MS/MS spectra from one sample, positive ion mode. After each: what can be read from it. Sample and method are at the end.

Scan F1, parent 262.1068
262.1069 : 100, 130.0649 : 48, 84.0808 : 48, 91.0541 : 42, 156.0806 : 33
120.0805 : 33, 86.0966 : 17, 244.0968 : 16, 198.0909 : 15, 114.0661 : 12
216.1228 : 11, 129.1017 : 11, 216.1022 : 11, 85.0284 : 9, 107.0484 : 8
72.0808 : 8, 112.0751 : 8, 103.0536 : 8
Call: Peaks explained: 156.0806 C11H10N+, 130.0649 C9H8N+, 91.0541 C7H7+, 84.0808 C5H10N+. Tentative composition C14H16NO4+. Elutes at 0.5 min.

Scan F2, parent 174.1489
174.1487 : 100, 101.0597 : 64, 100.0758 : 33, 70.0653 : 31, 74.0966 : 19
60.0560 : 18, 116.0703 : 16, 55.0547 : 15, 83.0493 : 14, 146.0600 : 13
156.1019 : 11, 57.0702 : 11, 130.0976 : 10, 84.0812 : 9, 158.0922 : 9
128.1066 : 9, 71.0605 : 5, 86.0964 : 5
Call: Fragment formulas: 116.0703 C5H10NO2+, 101.0597 C5H9O2+, 100.0758 C5H10NO+, 74.0966 C4H12N+, 70.0653 C4H8N+, 55.0547 C4H7+. Likely formula C9H19NO2 ([M+H]+, ion C9H20NO2+). Elutes at 0.5 min.

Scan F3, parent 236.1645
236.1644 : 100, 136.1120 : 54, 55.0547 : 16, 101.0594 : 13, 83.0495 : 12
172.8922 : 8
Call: Ion formula C14H22NO2+; adduct and structure open. Elutes at 1.8 min.

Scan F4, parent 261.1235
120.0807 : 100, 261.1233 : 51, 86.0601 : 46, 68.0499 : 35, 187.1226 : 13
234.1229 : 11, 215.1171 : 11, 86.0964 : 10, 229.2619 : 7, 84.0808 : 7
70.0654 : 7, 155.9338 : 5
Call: Fragments: 187.1226 C12H15N2+, 120.0807 C8H10N+, 86.0601 C4H8NO+, 68.0499 C4H6N+. Likely formula C14H16N2O3 ([M+H]+, ion C14H17N2O3+). Likely class: Carboxylic acids and derivatives. Elutes at 2.2 min.
Candidates for C14H16N2O3 [M+H]+, with the chance of each: cyclo(Phe-4-Hyp), O=C1C(Cc2ccccc2)N=C(O)C2CC(O)CN12: 0.25; cyclo(-L-Phe-D-6-Hyp), O=C1C(Cc2ccccc2)N=C(O)C2(O)CCCN12: 0.21; 3S-hydroxylcyclo(S-Pro-S-Phe), O=C1NC(Cc2ccccc2)C(=O)N2C(O)CCC12: 0.15; something else: 0.39

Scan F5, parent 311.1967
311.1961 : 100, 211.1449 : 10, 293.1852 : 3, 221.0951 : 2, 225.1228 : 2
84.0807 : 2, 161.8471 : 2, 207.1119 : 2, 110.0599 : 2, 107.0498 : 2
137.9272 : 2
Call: Main product ions: 293.1852 C16H25N2O3+, 225.1228 C11H17N2O3+, 211.1449 C11H19N2O2+, 84.0807 C5H10N+. Tentative composition C16H27N2O4+. Elutes at 2.5 min.

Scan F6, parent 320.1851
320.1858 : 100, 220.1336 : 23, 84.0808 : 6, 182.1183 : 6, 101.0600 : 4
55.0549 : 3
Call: Fragment formulas: 220.1336 C13H18NO2+, 84.0808 C5H10N+. Ion formula C18H26NO4+; adduct and structure open. Elutes at 2.6 min.

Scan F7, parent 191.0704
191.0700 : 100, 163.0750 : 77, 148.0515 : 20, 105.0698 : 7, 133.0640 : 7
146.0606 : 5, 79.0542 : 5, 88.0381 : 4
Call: Peaks explained: 163.0750 C10H11O2+, 133.0640 C9H9O+, 105.0698 C8H9+, 79.0542 C6H7+. Ion formula C11H11O3+; adduct and structure open. Likely class: Cinnamic acids and derivatives. Elutes at 2.6 min.

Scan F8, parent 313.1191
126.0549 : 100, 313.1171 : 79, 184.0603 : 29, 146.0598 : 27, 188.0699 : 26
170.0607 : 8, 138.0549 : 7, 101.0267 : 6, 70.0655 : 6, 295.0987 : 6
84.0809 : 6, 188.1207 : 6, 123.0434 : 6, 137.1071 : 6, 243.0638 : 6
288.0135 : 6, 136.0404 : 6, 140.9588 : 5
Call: Fragment formulas: 188.0699 C11H10NO2+, 184.0603 C8H10NO4+, 170.0607 C11H8NO+, 146.0598 C9H8NO+, 138.0549 C7H8NO2+, 126.0549 C6H8NO2+. Likely formula C17H16N2O4 ([M+H]+, ion C17H17N2O4+). Elutes at 2.7 min.
Candidates for C17H16N2O4 [M+H]+, with the chance of each: Calipyridone C, Cc1cc(O)cc(=O)n1C(Cc1c[nH]c2ccccc12)C(=O)O: 0.50; 2-(2,6-dihydroxyanilino)-3-(1H-indol-3-yl)propanoic acid, O=C(O)C(Cc1c[nH]c2ccccc12)Nc1c(O)cccc1O: 0.03; something else: 0.47

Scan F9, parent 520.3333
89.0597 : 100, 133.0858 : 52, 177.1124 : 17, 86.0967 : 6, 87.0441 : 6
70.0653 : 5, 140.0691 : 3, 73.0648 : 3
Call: Fragment formulas: 133.0858 C6H13O3+, 89.0597 C4H9O2+. Ion formula C22H50NO12+; adduct and structure open. Likely class: Organooxygen compounds. Elutes at 2.9 min.

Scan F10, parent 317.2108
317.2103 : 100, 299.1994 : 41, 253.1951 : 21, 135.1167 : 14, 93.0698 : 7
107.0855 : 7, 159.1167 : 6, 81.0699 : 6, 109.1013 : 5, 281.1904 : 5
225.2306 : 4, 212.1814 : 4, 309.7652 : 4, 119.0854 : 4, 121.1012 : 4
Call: Fragment formulas: 299.1994 C20H27O2+, 253.1951 C19H25+, 159.1167 C12H15+, 135.1167 C10H15+, 107.0855 C8H11+, 93.0698 C7H9+. Ion formula C20H29O3+; adduct and structure open. Elutes at 4.4 min.

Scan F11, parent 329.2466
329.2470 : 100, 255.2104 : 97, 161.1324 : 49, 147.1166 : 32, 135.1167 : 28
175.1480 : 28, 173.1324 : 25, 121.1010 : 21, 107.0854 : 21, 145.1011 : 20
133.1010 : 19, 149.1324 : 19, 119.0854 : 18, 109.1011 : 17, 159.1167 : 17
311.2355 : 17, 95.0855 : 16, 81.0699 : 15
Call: Fragments: 255.2104 C19H27+, 161.1324 C12H17+, 147.1166 C11H15+. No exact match. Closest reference: Androsterone, CC12CCC3C(CCC4CC(O)CCC43C)C1CCC2=O ([M+H-H2O]+ 273.2213), shifted by +56.0262 (+C3H4O). Ion formula C22H33O2+. The link is tentative. Elutes at 4.6 min.

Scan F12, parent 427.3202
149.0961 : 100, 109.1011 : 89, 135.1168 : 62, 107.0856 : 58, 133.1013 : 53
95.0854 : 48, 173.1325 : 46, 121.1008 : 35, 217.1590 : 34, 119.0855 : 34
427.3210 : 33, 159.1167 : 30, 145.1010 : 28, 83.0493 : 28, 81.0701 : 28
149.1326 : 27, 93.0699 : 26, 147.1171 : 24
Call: Fragments: 149.0961 C10H13O+, 109.1011 C8H13+. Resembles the [M+H]+ spectrum of Enoxolone (CC1(C(=O)O)CCC2(C)CCC3(C)C(=C2C1)CC(=O)C1C2(C)CCC(O)C(C)(C)C2CCC13C, m/z 471.3469); the precursor differs by -C2H4O. Ion C28H43O3+, neutral C28H42O3. The scaffold is a hypothesis. Elutes at 5.3 min.

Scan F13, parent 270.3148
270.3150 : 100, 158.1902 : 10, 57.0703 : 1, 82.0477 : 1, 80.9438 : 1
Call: Fragment formulas: 158.1902 C10H24N+, 57.0703 C4H9+. Ion formula C18H40N+; adduct and structure open. Likely class: Organonitrogen compounds. Elutes at 6.1 min.

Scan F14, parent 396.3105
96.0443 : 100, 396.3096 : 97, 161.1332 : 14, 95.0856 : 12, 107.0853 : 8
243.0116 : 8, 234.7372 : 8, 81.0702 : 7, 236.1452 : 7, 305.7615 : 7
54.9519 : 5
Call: Fragments: 161.1332 C12H17+, 107.0853 C8H11+, 96.0443 C5H6NO+, 95.0856 C7H11+, 81.0702 C6H9+. Ion formula C23H42NO4+; adduct and structure open. Elutes at 6.1 min.

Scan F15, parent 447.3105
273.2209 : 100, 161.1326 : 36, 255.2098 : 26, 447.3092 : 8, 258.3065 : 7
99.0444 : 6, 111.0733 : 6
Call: Main product ions: 273.2209 C19H29O+, 255.2098 C19H27+, 161.1326 C12H17+, 99.0444 C5H7O2+. Likely formula C27H42O5 ([M+H]+, ion C27H43O5+). Elutes at 6.3 min.
Candidates for C27H42O5 [M+H]+, with the chance of each: CC1COC2(OC3CC4C5CCC6CC(O)CCC6(C)C5CCC4(C)C3C2C)C(O)C1=O: 0.30; CC1C2C(CC3C4CCC5CC(O)CCC5(C)C4CCC32C)OC12CCC(C(=O)O)CO2 (in silico): 0.04; something else: 0.66

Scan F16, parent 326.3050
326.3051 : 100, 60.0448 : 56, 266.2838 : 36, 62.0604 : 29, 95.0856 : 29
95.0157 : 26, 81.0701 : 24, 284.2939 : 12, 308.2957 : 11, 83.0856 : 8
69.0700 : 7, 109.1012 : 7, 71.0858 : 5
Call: Assigned ions: 266.2838 C18H36N+, 95.0856 C7H11+, 62.0604 C2H8NO+, 60.0448 C2H6NO+. N-acylethanolamine; NAE 18:1; C20H39NO2; [M+H]+. Elutes at 7.0 min.

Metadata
Organism or sample type: Rattus
MS platform: Q Exactive
Preparation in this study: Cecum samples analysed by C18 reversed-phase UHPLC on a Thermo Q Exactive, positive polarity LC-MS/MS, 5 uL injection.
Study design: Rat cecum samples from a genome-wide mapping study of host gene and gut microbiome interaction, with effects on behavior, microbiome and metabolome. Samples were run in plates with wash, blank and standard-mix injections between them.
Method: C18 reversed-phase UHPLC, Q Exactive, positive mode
Material: cecum
Data set: SEED - Rat Cecum
